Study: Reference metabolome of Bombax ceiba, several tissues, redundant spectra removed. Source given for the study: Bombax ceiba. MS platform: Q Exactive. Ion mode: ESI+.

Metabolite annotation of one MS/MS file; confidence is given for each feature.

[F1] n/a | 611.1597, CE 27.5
{341.0651, 100} <C18H13O7+>
{473.1075, 86} <C23H21O11+>
{311.0545, 79} <C17H11O6+>
{353.0650, 68} <C19H13O7+>
{395.0757, 58}
{323.0546, 46} <C18H11O6+>
{425.0860, 41}
{443.0971, 40} <C22H19O10+>
{365.0648, 34}
{137.0232, 33} <C7H5O3+>
{337.0699, 31}
{407.0753, 30}
{497.1075, 28} <C25H21O11+>
{539.1175, 28} <C27H23O12+>
{455.0966, 27}
{557.1280, 26} <C27H25O13+>
{419.0749, 26}
{527.1182, 24} <C26H23O12+>
{310.0471, 22} <C17H10O6+•>
{367.0806, 22} <C20H15O7+>
{437.0859, 21}
{377.0629, 20}
{324.0621, 20}
{325.0700, 20}
{575.1391, 20} <C27H27O14+>
{515.1182, 19} <C25H23O12+>
{371.0760, 19} <C19H15O8+>
{491.1189, 18} <C23H23O12+>
ID: The ion is C27H31O16+.

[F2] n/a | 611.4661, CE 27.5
{611.4658, 100} <C39H63O5+ (precursor)>
{81.0704, 30} <C6H9+>
{67.0549, 29} <C5H7+>
{95.0859, 23} <C7H11+>
{131.0854, 20} <C10H11+>
{93.0703, 18} <C7H9+>
{105.0701, 18} <C8H9+>
{145.1010, 18} <C11H13+>
{79.0548, 18} <C6H7+>
{55.0550, 17} <C4H7+>
{143.0854, 16} <C11H11+>
{91.0546, 16} <C7H7+>
{119.0856, 15} <C9H11+>
{157.1011, 15} <C12H13+>
{593.4558, 15} <C39H61O4+>
{69.0706, 14} <C5H9+>
{159.1167, 14} <C12H15+>
{519.4197, 13} <C36H55O2+>
{171.1166, 13} <C13H15+>
{107.0858, 12} <C8H11+>
{169.1008, 12} <C13H13+>
{133.1010, 11} <C10H13+>
{183.1166, 11} <C14H15+>
{185.1322, 11} <C14H17+>
{155.0854, 10} <C12H11+>
{537.4302, 10} <C36H57O3+>
{109.1013, 10} <C8H13+>
{117.0700, 10} <C9H9+>
ID: The ion is C39H63O5+.

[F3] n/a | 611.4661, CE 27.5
{611.4662, 100} <C39H63O5+ (precursor)>
{67.0549, 30} <C5H7+>
{81.0704, 25} <C6H9+>
{95.0859, 23} <C7H11+>
{93.0702, 20} <C7H9+>
{131.0856, 19} <C10H11+>
{145.1011, 18} <C11H13+>
{105.0701, 17} <C8H9+>
{69.0705, 16} <C5H9+>
{143.0854, 16} <C11H11+>
{79.0548, 16} <C6H7+>
{519.4187, 16} <C36H55O2+>
{119.0856, 15} <C9H11+>
{157.1013, 15} <C12H13+>
{55.0550, 14} <C4H7+>
{91.0546, 14} <C7H7+>
{107.0857, 13} <C8H11+>
{159.1167, 12} <C12H15+>
{593.4547, 11}
{171.1166, 11} <C13H15+>
{169.1011, 11} <C13H13+>
{133.1011, 10} <C10H13+>
{109.1014, 10} <C8H13+>
{117.0699, 10} <C9H9+>
{129.0698, 9} <C10H9+>
{183.1166, 9} <C14H15+>
{121.1011, 9} <C9H13+>
{173.1322, 9} <C13H17+>
ID: The ion is C39H63O5+.

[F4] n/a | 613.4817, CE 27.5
{613.4812, 100} <C39H65O5+ (precursor)>
{67.0549, 69} <C5H7+>
{81.0704, 67} <C6H9+>
{95.0860, 48} <C7H11+>
{93.0703, 45} <C7H9+>
{119.0856, 40} <C9H11+>
{105.0701, 38} <C8H9+>
{79.0548, 36} <C6H7+>
{91.0546, 35} <C7H7+>
{133.1011, 30} <C10H13+>
{131.0854, 28} <C10H11+>
{69.0706, 27} <C5H9+>
{147.1166, 25} <C11H15+>
{55.0550, 24} <C4H7+>
{145.1012, 24} <C11H13+>
{259.2054, 23} <C18H27O+>
{107.0857, 20} <C8H11+>
{159.1167, 20} <C12H15+>
{121.1012, 19} <C9H13+>
{109.1013, 18} <C8H13+>
{161.1321, 15} <C12H17+>
{83.0860, 14} <C6H11+>
{117.0699, 14} <C9H9+>
{337.2723, 13}
{135.1165, 13} <C10H15+>
{143.0854, 12} <C11H11+>
{173.1323, 12} <C13H17+>
{333.2421, 11} <C21H33O3+>
ID: C39H65O5+; most likely C39H64O5 as [M+H]+. No structure assigned.

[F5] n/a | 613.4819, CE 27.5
{613.4816, 100} <C39H65O5+ (precursor)>
{67.0550, 28} <C5H7+>
{81.0705, 28} <C6H9+>
{119.0856, 21} <C9H11+>
{131.0855, 21} <C10H11+>
{145.1010, 20} <C11H13+>
{95.0860, 19} <C7H11+>
{93.0703, 18} <C7H9+>
{105.0703, 17} <C8H9+>
{79.0549, 16} <C6H7+>
{91.0548, 15} <C7H7+>
{55.0551, 15} <C4H7+>
{69.0705, 13} <C5H9+>
{133.1010, 13} <C10H13+>
{521.4353, 12} <C36H57O2+>
{107.0858, 10} <C8H11+>
{143.0855, 10} <C11H11+>
{595.4707, 10}
{157.1010, 9} <C12H13+>
{117.0700, 9} <C9H9+>
{159.1171, 9} <C12H15+>
{83.0860, 9} <C6H11+>
{187.1482, 7} <C14H19+>
{147.1166, 7} <C11H15+>
{201.1637, 7} <C15H21+>
{109.1015, 7} <C8H13+>
{173.1325, 6} <C13H17+>
{175.1482, 6} <C13H19+>
ID: C39H65O5+; most likely C39H64O5 as [M+H]+. No structure assigned. Class: Glycerolipids.

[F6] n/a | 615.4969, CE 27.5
{615.4970, 100} <C39H67O5+ (precursor)>
{81.0704, 51} <C6H9+>
{95.0859, 46} <C7H11+>
{67.0549, 46} <C5H7+>
{93.0703, 31} <C7H9+>
{79.0548, 23} <C6H7+>
{121.1014, 22} <C9H13+>
{107.0858, 21} <C8H11+>
{109.1015, 20} <C8H13+>
{69.0706, 20} <C5H9+>
{105.0700, 19} <C8H9+>
{119.0855, 19} <C9H11+>
{55.0550, 19} <C4H7+>
{91.0546, 18} <C7H7+>
{83.0861, 14} <C6H11+>
{135.1166, 14} <C10H15+>
{597.4866, 14}
{133.1010, 12} <C10H13+>
{131.0856, 12} <C10H11+>
{337.2725, 11}
{145.1012, 11} <C11H13+>
{123.1167, 11} <C9H15+>
{147.1163, 10} <C11H15+>
{159.1169, 9} <C12H15+>
{149.1321, 9} <C11H17+>
{335.2569, 9}
{161.1325, 8} <C12H17+>
{97.1015, 7} <C7H13+>
ID: C39H67O5+; most likely C39H66O5 as [M+H]+. No structure assigned.

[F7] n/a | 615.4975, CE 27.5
{615.4970, 100} <C39H67O5+ (precursor)>
{81.0705, 62} <C6H9+>
{67.0549, 61} <C5H7+>
{95.0859, 51} <C7H11+>
{93.0703, 44} <C7H9+>
{79.0548, 34} <C6H7+>
{69.0706, 31} <C5H9+>
{55.0551, 28} <C4H7+>
{109.1014, 28} <C8H13+>
{105.0702, 27} <C8H9+>
{91.0547, 27} <C7H7+>
{107.0858, 26} <C8H11+>
{121.1013, 23} <C9H13+>
{119.0856, 22} <C9H11+>
{133.1012, 21} <C10H13+>
{83.0862, 17} <C6H11+>
{131.0855, 17} <C10H11+>
{135.1168, 16} <C10H15+>
{145.1010, 16} <C11H13+>
{147.1167, 14} <C11H15+>
{123.1170, 13} <C9H15+>
{337.2742, 12} <C21H37O3+>
{161.1324, 10} <C12H17+>
{97.1014, 10} <C7H13+>
{159.1170, 10} <C12H15+>
{335.2567, 9}
{277.2161, 9} <C18H29O2+>
{597.4852, 9}
ID: C39H67O5+; most likely C39H66O5 as [M+H]+. No structure assigned. Class: Glycerolipids.

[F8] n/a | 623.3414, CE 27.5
{443.2787, 100} <C27H39O5+>
{461.2895, 64} <C27H41O6+>
{91.0546, 50} <C7H7+>
{81.0704, 50} <C6H9+>
{67.0549, 46} <C5H7+>
{131.0855, 44} <C10H11+>
{351.2313, 43} <C24H31O2+>
{105.0701, 42} <C8H9+>
{79.0548, 40} <C6H7+>
{369.2417, 38}
{93.0703, 37} <C7H9+>
{117.0700, 34} <C9H9+>
{129.0699, 34} <C10H9+>
{143.0855, 30} <C11H11+>
{95.0859, 27} <C7H11+>
{155.0853, 26} <C12H11+>
{61.0291, 26} <C2H5O2+>
{119.0856, 23} <C9H11+>
{145.1011, 21} <C11H13+>
{55.0550, 20} <C4H7+>
{85.0289, 20} <C4H5O2+>
{107.0858, 20} <C8H11+>
{157.1010, 19} <C12H13+>
{69.0706, 17} <C5H9+>
{169.1011, 17} <C13H13+>
{387.2523, 17} <C24H35O4+>
{133.1009, 17} <C10H13+>
{141.0699, 16} <C11H9+>
ID: The ion is C33H51O11+.

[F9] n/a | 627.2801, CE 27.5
{595.2543, 100} <C34H35N4O6+>
{567.2594, 94} <C33H35N4O5+>
{627.2803, 47} <C35H39N4O7+ (precursor)>
{243.1125, 28} <C14H15N2O2+>
{549.2491, 16} <C33H33N4O4+>
{465.1878, 15}
{325.1545, 13} <C19H21N2O3+>
{535.2328, 8}
{267.1125, 8} <C16H15N2O2+>
{479.2060, 7}
{81.0705, 6} <C6H9+>
{507.2388, 6}
{348.1346, 5} <C20H18N3O3+>
{174.0912, 5} <C11H12NO+>
{372.1712, 5} <C23H22N3O2+>
{187.1234, 4} <C12H15N2+>
{327.1315, 4}
{596.2579, 4}
{67.0550, 4} <C5H7+>
{342.1231, 4} <C21H16N3O2+>
{344.1402, 4} <C21H18N3O2+>
{481.2251, 4}
{447.2166, 4}
{93.0703, 4}
{343.1305, 4}
{480.2137, 4}
{493.2333, 4}
{105.0704, 4}
ID: C35H39N4O7+; most likely C35H38N4O7 as [M+H]+. No structure assigned.
Structure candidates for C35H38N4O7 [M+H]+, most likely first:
- C=CC1=C(C)C(=CC2=NC(=C3c4[nH]c(Cc5[nH]c(C=O)c(C)c5CC)c(C)c4C(=O)C3C(=O)OC)C(CCC(=O)O)C2C)NC1=O (0.11)
- something else (0.89)

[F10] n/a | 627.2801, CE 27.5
{627.2805, 100} <C35H39N4O7+ (precursor)>
{567.2598, 65} <C33H35N4O5+>
{595.2543, 48} <C34H35N4O6+>
{243.1128, 21} <C14H15N2O2+>
{465.1880, 12}
{549.2499, 11} <C33H33N4O4+>
{325.1547, 7} <C19H21N2O3+>
{327.1341, 7} <C18H19N2O4+>
{535.2343, 7} <C32H31N4O4+>
{267.1127, 6} <C16H15N2O2+>
{479.2041, 5}
{174.0913, 5} <C11H12NO+>
{372.1716, 5} <C23H22N3O2+>
{507.2424, 4}
{187.1225, 4} <C12H15N2+>
{432.1928, 4} <C25H26N3O4+>
{568.2638, 4}
{301.1553, 4} <C17H21N2O3+>
{596.2590, 4}
{480.2165, 4}
{344.1397, 3} <C21H18N3O2+>
{342.1241, 3} <C21H16N3O2+>
{225.1023, 3} <C14H13N2O+>
{463.2178, 3} <C34H27N2+>
{241.1334, 3} <C15H17N2O+>
{481.2226, 3}
{493.2286, 3}
{295.1083, 3} <C17H15N2O3+>
ID: C35H39N4O7+; most likely C35H38N4O7 as [M+H]+. No structure assigned.
Structure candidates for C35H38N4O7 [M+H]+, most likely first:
- C=CC1=C(C)C(=CC2=NC(=C3c4[nH]c(Cc5[nH]c(C=O)c(C)c5CC)c(C)c4C(=O)C3C(=O)OC)C(CCC(=O)O)C2C)NC1=O (0.11)
- something else (0.89)

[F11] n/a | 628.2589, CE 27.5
{137.0595, 100} <C8H9O2+>
{353.1379, 79}
{371.1482, 71} <C21H23O6+>
{217.0856, 56} <C13H13O3+>
{167.0702, 49} <C9H11O3+>
{341.1378, 32} <C20H21O5+>
{187.0750, 23} <C12H11O2+>
{321.1119, 18} <C20H17O4+>
{247.0965, 14} <C14H15O4+>
{261.0907, 14} <C18H13O2+>
{107.0494, 14} <C7H7O+>
{249.0906, 13} <C17H13O2+>
{129.0699, 13} <C10H9+>
{157.0645, 12} <C11H9O+>
{309.1118, 12} <C19H17O4+>
{159.0804, 12} <C11H11O+>
{189.0907, 12} <C12H13O2+>
{293.1159, 11}
{326.1144, 11} <C19H18O5+•>
{277.0851, 10}
{233.0960, 9} <C17H13O+>
{323.0903, 9}
{156.0566, 9}
{278.0926, 8}
{85.0290, 8} <C4H5O2+>
{307.0947, 7}
{79.0548, 7} <C6H7+>
{175.0751, 6} <C11H11O2+>
ID: C29H42NO14+; most likely C29H38O14 as [M+NH4]+. No structure assigned. Class: Lignan glycosides.

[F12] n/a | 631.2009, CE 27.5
{285.0389, 100} <C15H9O6+>
{303.0494, 53} <C15H11O7+>
{107.0857, 45} <C8H11+>
{257.0441, 42} <C14H9O5+>
{273.0388, 29} <C14H9O6+>
{79.0548, 14} <C6H7+>
{163.1116, 14} <C11H15O+>
{93.0703, 13} <C7H9+>
{191.1062, 12} <C12H15O2+>
{327.0494, 12} <C17H11O7+>
{105.0701, 10} <C8H9+>
{299.0545, 8} <C16H11O6+>
{211.0388, 7} <C13H7O3+>
{369.0600, 7} <C19H13O8+>
{261.0390, 7} <C13H9O6+>
{511.1591, 6} <C27H27O10+>
{91.0547, 6} <C7H7+>
{145.1010, 6} <C11H13+>
{405.0813, 5} <C19H17O10+>
{229.0494, 5} <C13H9O4+>
{387.0709, 4} <C19H15O9+>
{339.0491, 4}
{267.0282, 4}
{297.0387, 4}
{493.1476, 3}
{357.0591, 3}
{121.1015, 3}
{227.1273, 3}
ID: C31H35O14+; most likely C31H34O14 as [M+H]+. No structure assigned.

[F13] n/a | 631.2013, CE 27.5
{285.0388, 100} <C15H9O6+>
{107.0857, 50} <C8H11+>
{257.0440, 35} <C14H9O5+>
{303.0493, 32}
{93.0703, 25} <C7H9+>
{273.0388, 21} <C14H9O6+>
{163.1115, 20} <C11H15O+>
{191.1064, 17} <C12H15O2+>
{121.1012, 14} <C9H13+>
{79.0548, 13} <C6H7+>
{327.0493, 12}
{105.0701, 10} <C8H9+>
{145.1010, 8} <C11H13+>
{369.0604, 8} <C19H13O8+>
{299.0540, 7}
{91.0546, 7} <C7H7+>
{261.0389, 7} <C13H9O6+>
{211.0387, 6} <C13H7O3+>
{137.0594, 5} <C8H9O2+>
{135.1167, 5} <C10H15+>
{405.0809, 5} <C19H17O10+>
{387.0701, 5}
{511.1590, 5} <C27H27O10+>
{339.0497, 5} <C18H11O7+>
{121.0647, 4} <C8H9O+>
{229.0494, 4} <C13H9O4+>
{209.1171, 4}
{149.0960, 4}
ID: C31H35O14+; most likely C31H34O14 as [M+H]+. No structure assigned.

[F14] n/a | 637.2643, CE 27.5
{637.2646, 100} <C36H37N4O7+ (precursor)>
{577.2442, 25} <C34H33N4O5+>
{491.2058, 12}
{490.1985, 9} <C27H28N3O6+>
{533.2554, 7}
{445.2010, 5} <C28H29O5+>
{431.1811, 4}
{503.2080, 4}
{419.2216, 3} <C27H31O4+>
{463.2153, 3} <C31H29NO3+•>
{475.1697, 3}
{446.2115, 3} <C31H28NO2+>
{447.2268, 3}
{403.1936, 3}
{417.2086, 2} <C28H25N4+>
{517.2228, 2}
{389.1767, 2} <C26H21N4+>
{417.1689, 2}
{476.1788, 2}
{461.1507, 2} <C29H21N2O4+>
{489.1820, 2} <C31H25N2O4+>
{549.2264, 2}
{401.1778, 2}
{477.1869, 2}
{429.1699, 1} <C27H25O5+>
{405.2076, 1}
{402.1840, 1}
{578.2472, 1}
ID: C36H37N4O7+; most likely C36H36N4O7 as [M+H]+. No structure assigned.
Structure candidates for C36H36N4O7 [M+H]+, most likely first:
- C=CC1=C(C)C2=NC1=CC1=NC(=CC3=NC4=C(C5=NC(=C2)C(C)C5CCC(=O)OC)C(O)(C(=O)OC)OC(=O)C4=C3C)C(CC)=C1C (0.10)
- something else (0.90)

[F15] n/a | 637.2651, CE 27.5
{637.2643, 100} <C36H37N4O7+ (precursor)>
{605.2386, 67} <C35H33N4O6+>
{577.2432, 37}
{535.2337, 23} <C32H31N4O4+>
{178.0497, 14} <C9H8NO3+>
{337.1178, 12} <C19H17N2O4+>
{134.0601, 12} <C8H8NO+>
{595.2524, 9}
{606.2394, 8}
{470.1713, 7} <C27H24N3O5+>
{249.1017, 6} <C16H13N2O+>
{204.0656, 5} <C11H10NO3+>
{79.0547, 4} <C6H7+>
{340.1449, 4} <C22H18N3O+>
{503.2052, 4}
{578.2474, 4}
{444.1915, 4} <C26H26N3O4+>
{251.0810, 4} <C15H11N2O2+>
{172.0393, 4} <C10H6NO2+>
{277.0968, 4} <C17H13N2O2+>
{326.1303, 4}
{104.0497, 4} <C7H6N+>
{237.1025, 4} <C15H13N2O+>
{442.1766, 4} <C26H24N3O4+>
{67.0547, 3} <C5H7+>
{223.0862, 3} <C14H11N2O+>
{338.1270, 3}
{368.1393, 3} <C23H18N3O2+>
ID: C36H37N4O7+; most likely C36H36N4O7 as [M+H]+. No structure assigned. Class: Tetrapyrroles and derivatives.

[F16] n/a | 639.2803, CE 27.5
{639.2805, 100} <C36H39N4O7+ (precursor)>
{449.1954, 9}
{579.2589, 8}
{81.0704, 6} <C6H9+>
{421.2042, 6}
{477.1881, 6}
{463.2162, 6} <C34H27N2+>
{67.0549, 5} <C5H7+>
{624.2588, 5} <C35H36N4O7+•>
{464.2198, 5}
{621.2689, 5}
{79.0548, 5} <C6H7+>
{564.2375, 5}
{91.0547, 5} <C7H7+>
{105.0702, 4} <C8H9+>
{291.1946, 4} <C16H25N3O2+•>
{119.0855, 4} <C9H11+>
{275.2003, 4} <C18H27O2+>
{561.2486, 4}
{535.2349, 4} <C32H31N4O4+>
{93.0703, 3} <C7H9+>
{551.2658, 3} <C33H35N4O4+>
{450.2047, 3}
{55.0550, 3} <C4H7+>
{478.1966, 3} <C26H28N3O6+>
{95.0497, 2} <C6H7O+>
{109.0649, 2} <C7H9O+>
{435.1725, 2}
ID: C36H39N4O7+; most likely C36H38N4O7 as [M+H]+. No structure assigned.

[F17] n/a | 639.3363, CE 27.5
{459.2738, 100} <C27H39O6+>
{79.0548, 84} <C6H7+>
{477.2846, 83} <C27H41O7+>
{81.0704, 82} <C6H9+>
{67.0549, 74} <C5H7+>
{93.0703, 73} <C7H9+>
{91.0546, 65} <C7H7+>
{441.2636, 65} <C27H37O5+>
{105.0702, 53} <C8H9+>
{357.1565, 52}
{119.0857, 50} <C9H11+>
{85.0290, 49} <C4H5O2+>
{107.0858, 48} <C8H11+>
{61.0291, 47} <C2H5O2+>
{95.0858, 44} <C7H11+>
{55.0550, 44} <C4H7+>
{97.0287, 42} <C5H5O2+>
{131.0855, 41} <C10H11+>
{81.0340, 40} <C5H5O+>
{69.0341, 38} <C4H5O+>
{69.0705, 34} <C5H9+>
{129.0698, 33} <C10H9+>
{145.1010, 33} <C11H13+>
{367.2269, 33} <C24H31O3+>
{143.0856, 32} <C11H11+>
{117.0699, 32} <C9H9+>
{385.2372, 28} <C24H33O4+>
{95.0495, 28} <C6H7O+>
ID: The ion is C33H51O12+.

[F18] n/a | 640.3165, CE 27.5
{281.1744, 100} <C16H25O4+>
{79.0548, 21} <C6H7+>
{93.0703, 18} <C7H9+>
{67.0549, 14} <C5H7+>
{91.0547, 14} <C7H7+>
{81.0705, 12} <C6H9+>
{147.1167, 12} <C11H15+>
{105.0702, 11} <C8H9+>
{119.0857, 9} <C9H11+>
{171.1168, 8} <C13H15+>
{95.0860, 7} <C7H11+>
{55.0550, 6} <C4H7+>
{83.0497, 6} <C5H7O+>
{207.1379, 6} <C13H19O2+>
{129.0696, 5} <C10H9+>
{107.0859, 5} <C8H11+>
{95.0495, 5} <C6H7O+>
{85.0290, 5} <C4H5O2+>
{61.0291, 5} <C2H5O2+>
{133.1012, 4} <C10H13+>
{145.1009, 4} <C11H13+>
{81.0341, 4}
{57.0343, 4}
{91.0395, 3}
{161.1324, 3}
{443.2305, 3}
{69.0704, 3}
{282.1770, 3}
ID: C28H50NO15+; most likely C28H46O15 as [M+NH4]+. No structure assigned.

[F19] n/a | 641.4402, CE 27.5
{81.0704, 100} <C6H9+>
{275.2003, 96} <C18H27O2+>
{79.0548, 68} <C6H7+>
{67.0549, 62} <C5H7+>
{91.0547, 59} <C7H7+>
{105.0701, 57} <C8H9+>
{93.0703, 47} <C7H9+>
{107.0858, 46} <C8H11+>
{119.0856, 41} <C9H11+>
{69.0706, 36} <C5H9+>
{641.4398, 35} <C39H61O7+ (precursor)>
{95.0859, 35} <C7H11+>
{55.0550, 34} <C4H7+>
{133.1012, 31} <C10H13+>
{349.2365, 31}
{145.1010, 30} <C11H13+>
{131.0854, 26} <C10H11+>
{147.1167, 24} <C11H15+>
{109.0650, 23} <C7H9O+>
{97.0652, 23} <C6H9O+>
{121.1013, 21} <C9H13+>
{623.4284, 21}
{109.1013, 20} <C8H13+>
{117.0701, 18} <C9H9+>
{257.1896, 18} <C18H25O+>
{159.1168, 18} <C12H15+>
{107.0495, 17} <C7H7O+>
{95.0495, 17} <C6H7O+>
ID: C39H61O7+; most likely C39H60O7 as [M+H]+. No structure assigned.
Structure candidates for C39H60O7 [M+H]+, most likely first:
- CCC=CCC1C(=O)C=CC1CCCCCCCC(=O)OCC(CO)OC(=O)CCCCCCCC1C=CC(=O)C1CC=CCC (in silico) (0.13)
- CCC=CCC1C(=O)C=CC1CCCCCCCC(=O)OCC(O)COC(=O)CCCCCCCC1C=CC(=O)C1CC=CCC (in silico) (0.04)
- something else (0.83)

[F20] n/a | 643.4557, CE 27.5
{81.0704, 100} <C6H9+>
{67.0549, 82} <C5H7+>
{105.0701, 77} <C8H9+>
{91.0546, 67} <C7H7+>
{119.0856, 63} <C9H11+>
{79.0548, 62} <C6H7+>
{93.0703, 60} <C7H9+>
{95.0859, 54} <C7H11+>
{259.2054, 52} <C18H27O+>
{147.1166, 52} <C11H15+>
{333.2415, 46}
{133.1011, 45} <C10H13+>
{107.0858, 41} <C8H11+>
{275.2000, 37} <C18H27O2+>
{131.0854, 33} <C10H11+>
{69.0705, 32} <C5H9+>
{241.1949, 32} <C18H25+>
{121.1011, 29} <C9H13+>
{161.1322, 28} <C12H17+>
{55.0550, 27} <C4H7+>
{145.1011, 26} <C11H13+>
{109.1014, 26} <C8H13+>
{117.0701, 23} <C9H9+>
{625.4436, 22}
{135.1168, 22} <C10H15+>
{367.2477, 21} <C21H35O5+>
{159.1167, 21} <C12H15+>
{83.0860, 16} <C6H11+>
ID: The ion is C39H63O7+.

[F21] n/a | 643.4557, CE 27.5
{81.0704, 100} <C6H9+>
{67.0549, 67} <C5H7+>
{105.0701, 65} <C8H9+>
{91.0546, 63} <C7H7+>
{93.0703, 60} <C7H9+>
{79.0548, 60} <C6H7+>
{119.0856, 56} <C9H11+>
{95.0859, 49} <C7H11+>
{275.2004, 46} <C18H27O2+>
{333.2415, 45}
{147.1165, 44} <C11H15+>
{133.1011, 44} <C10H13+>
{259.2054, 41} <C18H27O+>
{107.0857, 37} <C8H11+>
{121.1012, 31} <C9H13+>
{55.0550, 31} <C4H7+>
{69.0705, 30} <C5H9+>
{131.0854, 29} <C10H11+>
{145.1009, 26} <C11H13+>
{161.1324, 23} <C12H17+>
{241.1945, 23} <C18H25+>
{367.2477, 21} <C21H35O5+>
{625.4442, 20}
{109.0650, 20} <C7H9O+>
{83.0861, 20} <C6H11+>
{135.1167, 19} <C10H15+>
{159.1167, 19} <C12H15+>
{109.1014, 17} <C8H13+>
ID: The ion is C39H63O7+.

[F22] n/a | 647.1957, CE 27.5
{161.0959, 100} <C11H13O+>
{285.0389, 93} <C15H9O6+>
{165.0909, 71} <C10H13O2+>
{137.0959, 56} <C9H13O+>
{257.0441, 48} <C14H9O5+>
{109.1014, 45} <C8H13+>
{303.0495, 41} <C15H11O7+>
{273.0390, 30} <C14H9O6+>
{207.1014, 29} <C12H15O3+>
{143.0854, 19} <C11H11+>
{327.0494, 16} <C17H11O7+>
{107.0493, 16} <C7H7O+>
{189.0907, 16} <C12H13O2+>
{369.0602, 15} <C19H13O8+>
{105.0701, 15} <C8H9+>
{133.1011, 13} <C10H13+>
{67.0549, 13} <C5H7+>
{147.0803, 13} <C10H11O+>
{79.0548, 12} <C6H7+>
{405.0803, 11}
{179.1065, 10} <C11H15O2+>
{91.0546, 9} <C7H7+>
{119.0854, 9} <C9H11+>
{109.0648, 9} <C7H9O+>
{95.0495, 8} <C6H7O+>
{299.0535, 8}
{387.0701, 7}
{357.0598, 7} <C18H13O8+>
ID: C31H35O15+; most likely C31H34O15 as [M+H]+. No structure assigned.
